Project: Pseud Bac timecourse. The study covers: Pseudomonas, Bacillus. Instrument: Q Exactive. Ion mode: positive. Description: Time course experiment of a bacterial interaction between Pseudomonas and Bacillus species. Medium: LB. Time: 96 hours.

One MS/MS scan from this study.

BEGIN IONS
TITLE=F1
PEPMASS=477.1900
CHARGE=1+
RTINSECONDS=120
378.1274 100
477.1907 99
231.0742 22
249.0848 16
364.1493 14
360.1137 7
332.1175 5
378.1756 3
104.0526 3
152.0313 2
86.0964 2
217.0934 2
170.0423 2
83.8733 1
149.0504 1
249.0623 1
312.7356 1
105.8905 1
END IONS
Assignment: No annotation.
